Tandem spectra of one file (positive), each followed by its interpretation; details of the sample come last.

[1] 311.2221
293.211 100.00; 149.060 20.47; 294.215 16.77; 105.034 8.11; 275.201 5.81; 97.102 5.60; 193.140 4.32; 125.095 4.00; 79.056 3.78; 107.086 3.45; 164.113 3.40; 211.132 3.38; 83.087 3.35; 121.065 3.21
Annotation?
Likely formula C18H30O4 ([M+H]+, ion C18H31O4+). Confidence 0.87. RT 6.3 min.
Peak assignments: 293.211 C18H29O3+ (loss of H2O); 275.201 C18H27O2+ (loss of 2 H2O); 149.060 C9H9O2+; 105.034 C7H5O+; 97.102 C7H13+

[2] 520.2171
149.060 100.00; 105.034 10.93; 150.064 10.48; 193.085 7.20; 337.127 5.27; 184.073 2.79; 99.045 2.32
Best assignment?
Likely formula C26H30O10 ([M+NH4]+, ion C26H34NO10+). Class: Benzene and substituted derivatives. Confidence 0.97. RT 6.2 min.
Peak assignments: 337.127 C17H21O7+; 193.085 C11H13O3+; 149.060 C9H9O2+; 105.034 C7H5O+
Possible structures for C26H30O10 [M+NH4]+ (probability): 0.23 O=C(CCC(=O)OCCOCCOC(=O)c1ccccc1)OCCOCCOC(=O)c1ccccc1 (in silico); 0.77 not listed

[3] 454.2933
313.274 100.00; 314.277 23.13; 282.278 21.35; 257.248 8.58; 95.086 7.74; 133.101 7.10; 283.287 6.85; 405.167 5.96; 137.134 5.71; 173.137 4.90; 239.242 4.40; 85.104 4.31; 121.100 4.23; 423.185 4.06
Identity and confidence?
[M+H]+ of LPE 16:0, C21H44NO7P (rule-based lipid annotation). RT 6.4 min.
Peak assignments: 313.274 C19H37O3+; 282.278 C18H36NO+; 257.248 C16H33O2+; 133.101 C10H13+; 121.100 C9H13+; 95.086 C7H11+

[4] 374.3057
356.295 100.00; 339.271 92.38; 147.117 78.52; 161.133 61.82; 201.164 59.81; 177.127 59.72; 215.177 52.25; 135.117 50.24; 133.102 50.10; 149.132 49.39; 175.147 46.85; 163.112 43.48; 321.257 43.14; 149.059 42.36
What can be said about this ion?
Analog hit: a known compound | CC(CCC(=O)O)C1CCC2C3CCC4C(O)C(O)CCC4(C)C3CCC12C | [M+H-H2O]+ | delta -0.9840 | +HN -O. That gives C24H40NO2+. Most simply O replaced by NH (such as acid to amide), position undetermined. The formula is firmer than the structure. RT 5.4 min.
Peak assignments: 356.295 C24H38NO+ (loss of H2O); 339.271 C24H35O+ (loss of H2O + NH3); 321.257 C24H33+ (loss of 2 H2O + NH3); 201.164 C15H21+; 177.127 C12H17O+; 175.147 C13H19+; 163.112 C11H15O+; 161.133 C12H17+; 149.132 C11H17+; 147.117 C11H15+; 135.117 C10H15+; 133.102 C10H13+

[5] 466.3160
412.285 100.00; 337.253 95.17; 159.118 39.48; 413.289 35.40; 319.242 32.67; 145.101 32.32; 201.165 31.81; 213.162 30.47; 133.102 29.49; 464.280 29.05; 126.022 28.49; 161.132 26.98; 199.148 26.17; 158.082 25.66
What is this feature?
Formula C26H43NO6, ion [M+H]+. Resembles glycocholic acid (C1CC2C3C(O)CC4CC(O)CCC4(C)C3CC(O)C2(C)C1C(C)CCC(=O)NCC(=O)O) but not peak for peak; possibly an isomer. Ambiguous: glycohyocholic acid (CC(CCC(=O)NCC(=O)O)C1CCC2C3C(O)C(O)C4CC(O)CCC4(C)C3CCC12C) fits too. (Lipids and lipid-like molecules > Steroids and steroid derivatives). RT 4.9 min.
Peak assignments: 412.285 C26H38NO3+ (loss of 3 H2O); 337.253 C24H33O+; 319.242 C24H31+; 199.148 C15H19+; 161.132 C12H17+; 159.118 C12H15+; 158.082 C7H12NO3+; 145.101 C11H13+; 133.102 C10H13+

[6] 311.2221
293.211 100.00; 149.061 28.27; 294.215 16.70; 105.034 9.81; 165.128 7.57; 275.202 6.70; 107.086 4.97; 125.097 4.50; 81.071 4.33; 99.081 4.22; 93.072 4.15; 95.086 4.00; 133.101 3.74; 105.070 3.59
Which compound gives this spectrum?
Ion formula C18H31O4+; adduct and structure open. Confidence 0.99. RT 6.2 min.
Peak assignments: 293.211 C18H29O3+ (loss of H2O); 275.202 C18H27O2+ (loss of 2 H2O); 165.128 C11H17O+; 149.061 C9H9O2+; 125.097 C8H13O+; 107.086 C8H11+; 105.034 C7H5O+; 99.081 C6H11O+; 81.071 C6H9+

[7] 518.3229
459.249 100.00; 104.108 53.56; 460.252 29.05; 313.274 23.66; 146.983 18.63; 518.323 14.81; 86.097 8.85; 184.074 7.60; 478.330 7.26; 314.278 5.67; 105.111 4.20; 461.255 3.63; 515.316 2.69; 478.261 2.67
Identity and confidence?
[M+Na]+ of C24H50NO7P. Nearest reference: LPC 16:0; the fit is partial. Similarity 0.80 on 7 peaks. RT 6.5 min.
Peak assignments: 459.249 C21H41NaO7P+ (loss of C3H9N); 313.274 C19H37O3+; 146.983 C2H5NaO4P+; 104.108 C5H14NO+; 86.097 C5H12N+

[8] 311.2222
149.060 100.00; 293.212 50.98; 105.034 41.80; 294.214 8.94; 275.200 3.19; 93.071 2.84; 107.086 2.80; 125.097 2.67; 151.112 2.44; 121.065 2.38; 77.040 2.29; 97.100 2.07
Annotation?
Ion formula C18H31O4+; adduct and structure open. Confidence 0.90. RT 6.1 min.
Peak assignments: 293.212 C18H29O3+ (loss of H2O); 149.060 C9H9O2+; 105.034 C7H5O+

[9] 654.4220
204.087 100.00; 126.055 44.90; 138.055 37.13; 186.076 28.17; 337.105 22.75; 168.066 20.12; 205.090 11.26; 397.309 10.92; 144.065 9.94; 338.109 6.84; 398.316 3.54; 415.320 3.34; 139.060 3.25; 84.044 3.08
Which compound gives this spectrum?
Likely formula C35H59NO10 ([M+H]+, ion C35H60NO10+). Class: Steroids and steroid derivatives. Confidence 0.98. RT 5.1 min.
Peak assignments: 397.309 C27H41O2+; 337.105 C20H17O5+; 204.087 C8H14NO5+; 186.076 C8H12NO4+; 168.066 C8H10NO3+; 144.065 C6H10NO3+; 138.055 C7H8NO2+; 126.055 C6H8NO2+
Possible structures for C35H59NO10 [M+H]+ (probability): 0.07 CC(=O)NC1C(OC2CC3CC(O)CCC3(C)C3CC(O)C4(C)C(C(C)CCCC(C)C(=O)O)CCC4C23)OC(CO)C(O)C1O (in silico); 0.05 CC(=O)NC1C(OC2CCC3(C)C(C2)CC(O)C2C3CC(O)C3(C)C(C(C)CCCC(C)C(=O)O)CCC23)OC(CO)C(O)C1O (in silico); 0.05 CC(=O)NC1C(OC2CC3C(C(O)CC4CC(O)CCC43C)C3CCC(C(C)CCCC(C)C(=O)O)C23C)OC(CO)C(O)C1O (in silico); 0.83 not listed

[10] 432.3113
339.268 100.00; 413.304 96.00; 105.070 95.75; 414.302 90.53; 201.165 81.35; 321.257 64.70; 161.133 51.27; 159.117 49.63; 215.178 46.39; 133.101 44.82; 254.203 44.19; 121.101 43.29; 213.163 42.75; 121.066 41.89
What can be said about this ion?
Glycoursodeoxycholic acid, CC(CCC(=O)NCC(=O)O)C1CCC2C3C(O)CC4CC(O)CCC4(C)C3CCC12C or a close isomer (C26H43NO5, [M+H-H2O]+). Class: Steroids and steroid derivatives. Confidence 0.93. RT 5.3 min.
Peak assignments: 414.302 C26H40NO3+ (loss of H2O); 339.268 C24H35O+ (loss of C2H7NO3); 321.257 C24H33+; 215.178 C16H23+; 213.163 C16H21+; 201.165 C15H21+; 161.133 C12H17+; 159.117 C12H15+; 133.101 C10H13+; 121.101 C9H13+; 121.066 C8H9O+; 105.070 C8H9+
Possible structures (probability): 0.48 Glycoursodeoxycholic acid, CC(CCC(=O)NCC(=O)O)C1CCC2C3C(O)CC4CC(O)CCC4(C)C3CCC12C as [M+H-H2O]+; 0.06 CC(CCC(=O)NCC(=O)O)C1CCC2C3CC=C4CC(O)CCC4(C)C3CCC12C as [M+H]+; 0.46 not listed

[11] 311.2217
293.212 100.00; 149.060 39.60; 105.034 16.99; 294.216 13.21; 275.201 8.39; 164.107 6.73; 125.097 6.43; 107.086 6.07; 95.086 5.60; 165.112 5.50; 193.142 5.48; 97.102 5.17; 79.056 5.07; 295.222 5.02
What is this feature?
Ion formula C18H31O4+; adduct and structure open. Confidence 0.90. RT 6.3 min.
Peak assignments: 293.212 C18H29O3+ (loss of H2O); 275.201 C18H27O2+ (loss of 2 H2O); 193.142 C9H21O4+; 165.112 C7H17O4+; 149.060 C9H9O2+; 125.097 C8H13O+; 107.086 C8H11+; 105.034 C7H5O+; 97.102 C7H13+; 95.086 C7H11+; 79.056 C6H7+

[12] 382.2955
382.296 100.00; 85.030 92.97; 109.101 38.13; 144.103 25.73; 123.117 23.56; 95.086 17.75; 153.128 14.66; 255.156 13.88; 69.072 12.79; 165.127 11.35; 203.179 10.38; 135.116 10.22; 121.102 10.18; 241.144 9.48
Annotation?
Ion formula C22H40NO4+; adduct and structure open. Confidence 1.00. RT 5.8 min.
Peak assignments: 382.296 C22H40NO4+ precursor; 241.144 C13H21O4+; 203.179 C15H23+; 165.127 C11H17O+; 153.128 C10H17O+; 144.103 C7H14NO2+; 135.116 C10H15+; 123.117 C9H15+; 121.102 C9H13+; 109.101 C8H13+; 95.086 C7H11+; 85.030 C4H5O2+

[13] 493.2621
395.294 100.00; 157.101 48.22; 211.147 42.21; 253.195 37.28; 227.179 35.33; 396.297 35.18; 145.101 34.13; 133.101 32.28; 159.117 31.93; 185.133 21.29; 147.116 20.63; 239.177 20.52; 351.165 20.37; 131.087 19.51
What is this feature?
Level 4: C27H41O6S+. RT 5.0 min.
Peak assignments: 395.294 C27H39O2+ (loss of H2O4S); 351.165 C19H27O4S+; 253.195 C19H25+; 227.179 C17H23+; 211.147 C16H19+; 185.133 C14H17+; 159.117 C12H15+; 157.101 C12H13+; 147.116 C11H15+; 145.101 C11H13+; 133.101 C10H13+; 131.087 C10H11+

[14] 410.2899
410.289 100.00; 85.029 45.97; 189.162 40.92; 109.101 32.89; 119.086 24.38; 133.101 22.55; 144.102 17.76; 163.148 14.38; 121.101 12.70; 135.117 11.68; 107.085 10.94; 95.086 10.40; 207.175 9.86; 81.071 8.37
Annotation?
acylcarnitine; CAR 16:3;O; C23H39NO5; [M+H]+. The places of the oxygens and of any double bond are not determined. RT 5.6 min.
Peak assignments: 410.289 C23H40NO5+ precursor; 207.175 C14H23O+; 163.148 C12H19+; 144.102 C7H14NO2+; 135.117 C10H15+; 133.101 C10H13+; 121.101 C9H13+; 119.086 C9H11+; 109.101 C8H13+; 107.085 C8H11+; 95.086 C7H11+; 85.029 C4H5O2+; 81.071 C6H9+

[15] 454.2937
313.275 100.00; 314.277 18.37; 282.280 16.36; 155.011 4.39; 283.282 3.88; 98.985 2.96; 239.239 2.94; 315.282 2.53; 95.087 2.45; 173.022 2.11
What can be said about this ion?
Lipid: LPE 16:0 (C21H44NO7P, [M+H]+). RT 6.5 min.
Peak assignments: 313.275 C19H37O3+; 282.280 C18H36NO+; 155.011 C3H8O5P+

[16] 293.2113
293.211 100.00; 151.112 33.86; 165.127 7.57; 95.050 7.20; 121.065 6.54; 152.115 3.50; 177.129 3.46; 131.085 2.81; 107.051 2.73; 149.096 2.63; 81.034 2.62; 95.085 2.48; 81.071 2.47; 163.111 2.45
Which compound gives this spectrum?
Ion formula C18H29O3+; adduct and structure open. Confidence 1.00. RT 6.3 min.
Peak assignments: 293.211 C18H29O3+ precursor; 177.129 C12H17O+; 165.127 C11H17O+; 163.111 C11H15O+; 151.112 C10H15O+; 149.096 C10H13O+; 131.085 C10H11+; 121.065 C8H9O+; 107.051 C7H7O+; 95.085 C7H11+; 95.050 C6H7O+; 81.071 C6H9+; 81.034 C5H5O+

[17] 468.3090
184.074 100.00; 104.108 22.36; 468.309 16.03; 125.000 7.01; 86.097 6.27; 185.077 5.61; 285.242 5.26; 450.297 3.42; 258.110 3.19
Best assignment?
Fragments are those of a lysophosphatidylcholine. Mass fits LPC 14:0, C22H46NO7P, as [M+H]+. RT 5.9 min.
Peak assignments: 468.309 C22H47NO7P+ precursor; 285.242 C17H33O3+; 184.074 C5H15NO4P+; 125.000 C2H6O4P+; 104.108 C5H14NO+; 86.097 C5H12N+

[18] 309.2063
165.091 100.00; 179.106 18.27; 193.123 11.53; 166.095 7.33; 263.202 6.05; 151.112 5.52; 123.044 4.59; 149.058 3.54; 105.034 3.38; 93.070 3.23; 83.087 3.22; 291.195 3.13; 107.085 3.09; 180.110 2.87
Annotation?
Likely formula C18H28O4 ([M+H]+, ion C18H29O4+). Confidence 0.96. RT 6.4 min.
Peak assignments: 263.202 C17H27O2+ (loss of CH2O2); 193.123 C12H17O2+; 179.106 C11H15O2+; 165.091 C10H13O2+; 151.112 C10H15O+; 123.044 C7H7O2+

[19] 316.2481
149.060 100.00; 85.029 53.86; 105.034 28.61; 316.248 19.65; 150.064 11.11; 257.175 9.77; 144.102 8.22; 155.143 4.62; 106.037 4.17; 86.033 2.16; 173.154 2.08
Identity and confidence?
Lipid: CAR 10:0 (C17H33NO4, [M+H]+). RT 5.0 min.
Peak assignments: 316.248 C17H34NO4+ precursor; 257.175 C14H25O4+ (loss of C3H9N); 155.143 C10H19O+; 149.060 C9H9O2+; 144.102 C7H14NO2+; 105.034 C7H5O+; 85.029 C4H5O2+

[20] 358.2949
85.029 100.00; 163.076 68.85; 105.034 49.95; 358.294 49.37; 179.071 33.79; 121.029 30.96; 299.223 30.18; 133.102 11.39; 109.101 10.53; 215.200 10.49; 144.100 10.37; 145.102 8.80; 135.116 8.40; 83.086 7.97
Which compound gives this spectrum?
Ion formula C20H40NO4+; adduct and structure open. Confidence 0.93. RT 5.9 min.
Peak assignments: 358.294 C20H40NO4+ precursor; 299.223 C17H31O4+ (loss of C3H9N); 215.200 C13H27O2+; 163.076 C10H11O2+; 145.102 C11H13+; 135.116 C10H15+; 133.102 C10H13+; 121.029 C7H5O2+; 109.101 C8H13+; 105.034 C7H5O+; 85.029 C4H5O2+; 83.086 C6H11+

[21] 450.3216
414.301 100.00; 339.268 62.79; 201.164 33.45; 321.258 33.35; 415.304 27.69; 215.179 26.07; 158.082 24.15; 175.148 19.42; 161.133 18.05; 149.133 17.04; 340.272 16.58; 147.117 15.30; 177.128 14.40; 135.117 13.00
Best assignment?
[M+H]+ of Glycoursodeoxycholic acid (C26H43NO5); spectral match. CC(CCC(=O)NCC(=O)O)C1CCC2C3C(O)CC4CC(O)CCC4(C)C3CCC12C Could also be glycodeoxycholic acid (CC(CCC(=O)NCC(=O)O)C1CCC2C3CCC4CC(O)CCC4(C)C3CC(O)C12C). Class: Steroids and steroid derivatives. RT 5.3 min.
Peak assignments: 414.301 C26H40NO3+ (loss of 2 H2O); 339.268 C24H35O+; 321.258 C24H33+; 215.179 C16H23+; 201.164 C15H21+; 177.128 C12H17O+; 175.148 C13H19+; 161.133 C12H17+; 158.082 C7H12NO3+; 149.133 C11H17+; 147.117 C11H15+; 135.117 C10H15+

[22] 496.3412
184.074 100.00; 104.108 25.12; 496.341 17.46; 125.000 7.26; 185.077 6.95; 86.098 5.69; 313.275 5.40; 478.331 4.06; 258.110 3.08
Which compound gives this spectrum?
Lipid: LPC 16:0 (C24H50NO7P, [M+H]+). RT 6.5 min.
Peak assignments: 496.341 C24H51NO7P+ precursor; 478.331 C24H49NO6P+ (loss of H2O); 313.275 C19H37O3+; 184.074 C5H15NO4P+; 125.000 C2H6O4P+; 104.108 C5H14NO+; 86.098 C5H12N+

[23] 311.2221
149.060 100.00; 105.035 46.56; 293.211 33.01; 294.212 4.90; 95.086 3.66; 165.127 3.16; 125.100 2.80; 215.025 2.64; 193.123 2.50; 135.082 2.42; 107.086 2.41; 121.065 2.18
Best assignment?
Ion formula C18H31O4+; adduct and structure open. Confidence 0.90. RT 6.1 min.
Peak assignments: 293.211 C18H29O3+ (loss of H2O); 149.060 C9H9O2+; 105.035 C7H5O+

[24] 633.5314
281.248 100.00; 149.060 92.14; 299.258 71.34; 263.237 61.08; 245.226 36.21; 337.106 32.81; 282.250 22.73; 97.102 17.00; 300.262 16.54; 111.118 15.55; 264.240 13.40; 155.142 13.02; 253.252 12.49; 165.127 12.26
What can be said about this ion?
Ion formula C36H73O8+; adduct and structure open. Class: Fatty Acyls. Confidence 0.99. RT 6.1 min.
Peak assignments: 299.258 C18H35O3+; 281.248 C18H33O2+; 263.237 C18H31O+; 253.252 C17H33O+; 245.226 C18H29+; 165.127 C11H17O+; 155.142 C10H19O+; 149.060 C9H9O2+; 111.118 C8H15+; 97.102 C7H13+

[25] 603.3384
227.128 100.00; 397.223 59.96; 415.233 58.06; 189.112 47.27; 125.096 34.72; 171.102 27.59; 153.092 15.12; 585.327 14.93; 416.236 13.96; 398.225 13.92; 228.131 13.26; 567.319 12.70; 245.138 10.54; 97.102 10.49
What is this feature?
Ion formula probably C30H51O12+. RT 5.8 min.
Peak assignments: 585.327 C30H49O11+ (loss of H2O); 567.319 C30H47O10+ (loss of 2 H2O); 415.233 C21H35O8+; 397.223 C21H33O7+; 245.138 C12H21O5+; 227.128 C12H19O4+; 189.112 C9H17O4+; 171.102 C9H15O3+; 153.092 C9H13O2+; 125.096 C8H13O+; 97.102 C7H13+

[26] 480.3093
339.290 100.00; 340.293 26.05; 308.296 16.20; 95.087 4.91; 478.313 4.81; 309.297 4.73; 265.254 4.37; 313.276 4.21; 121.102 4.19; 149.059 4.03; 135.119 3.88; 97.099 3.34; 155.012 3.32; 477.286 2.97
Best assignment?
Fragments are those of a lysophosphatidylethanolamine. Mass fits LPE 18:1, C23H46NO7P, as [M+H]+. RT 6.6 min.
Peak assignments: 339.290 C21H39O3+; 313.276 C19H37O3+; 308.296 C20H38NO+; 265.254 C18H33O+; 149.059 C9H9O2+; 121.102 C9H13+

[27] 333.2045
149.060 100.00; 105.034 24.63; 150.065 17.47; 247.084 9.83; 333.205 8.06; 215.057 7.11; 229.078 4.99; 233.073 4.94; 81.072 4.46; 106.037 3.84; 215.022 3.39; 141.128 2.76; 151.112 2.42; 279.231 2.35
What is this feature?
Ion formula C18H30NaO4+; adduct and structure open. Another ion of the same compound would help confirm this. Confidence 0.94. RT 6.3 min.
Peak assignments: 333.205 C18H30NaO4+ precursor; 149.060 C9H9O2+; 105.034 C7H5O+

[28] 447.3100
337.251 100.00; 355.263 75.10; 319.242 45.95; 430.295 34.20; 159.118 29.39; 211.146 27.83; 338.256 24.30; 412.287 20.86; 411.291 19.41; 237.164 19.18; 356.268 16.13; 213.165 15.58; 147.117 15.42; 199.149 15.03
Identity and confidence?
Ion formula C27H43O5+; adduct and structure open. Class: Steroids and steroid derivatives. Confidence 0.99. RT 5.0 min.
Peak assignments: 411.291 C27H39O3+ (loss of 2 H2O); 355.263 C24H35O2+ (loss of C3H8O3); 337.251 C24H33O+; 319.242 C24H31+; 237.164 C18H21+; 213.165 C16H21+; 199.149 C15H19+; 159.118 C12H15+; 147.117 C11H15+

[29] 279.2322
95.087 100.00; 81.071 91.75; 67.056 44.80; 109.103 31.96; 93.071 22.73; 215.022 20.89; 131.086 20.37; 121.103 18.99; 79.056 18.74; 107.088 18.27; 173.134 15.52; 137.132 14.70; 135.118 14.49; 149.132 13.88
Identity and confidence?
Ion formula C18H31O2+; adduct and structure open. Class: Fatty Acyls. Confidence 1.00. RT 6.6 min.
Peak assignments: 149.132 C11H17+; 137.132 C10H17+; 135.118 C10H15+; 131.086 C10H11+; 109.103 C8H13+; 95.087 C7H11+; 93.071 C7H9+; 81.071 C6H9+

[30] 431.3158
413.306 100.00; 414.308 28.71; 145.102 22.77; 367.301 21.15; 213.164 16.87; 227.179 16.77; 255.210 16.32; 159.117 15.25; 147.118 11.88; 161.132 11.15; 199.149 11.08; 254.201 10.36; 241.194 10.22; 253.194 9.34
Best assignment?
[M+H-2H2O]+ of C27H46O6; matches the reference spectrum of CC(CCCC(CO)C(=O)O)C1CCC2C3C(O)CC4CC(O)CCC4(C)C3CC(O)C12C. RT 5.5 min.
Peak assignments: 413.306 C27H41O3+ (loss of H2O); 255.210 C19H27+; 253.194 C19H25+; 241.194 C18H25+; 227.179 C17H23+; 213.164 C16H21+; 199.149 C15H19+; 161.132 C12H17+; 159.117 C12H15+; 147.118 C11H15+; 145.102 C11H13+

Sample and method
Organism: Homo sapiens
Instrument: maXis
Study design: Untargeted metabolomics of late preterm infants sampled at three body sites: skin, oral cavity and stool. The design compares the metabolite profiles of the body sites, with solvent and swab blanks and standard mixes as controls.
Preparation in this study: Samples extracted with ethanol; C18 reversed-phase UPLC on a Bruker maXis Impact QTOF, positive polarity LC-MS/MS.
Material: feces
Clinical group: healthy late preterm infant
Method: C18 RP-UPLC maXis Impact positive mode
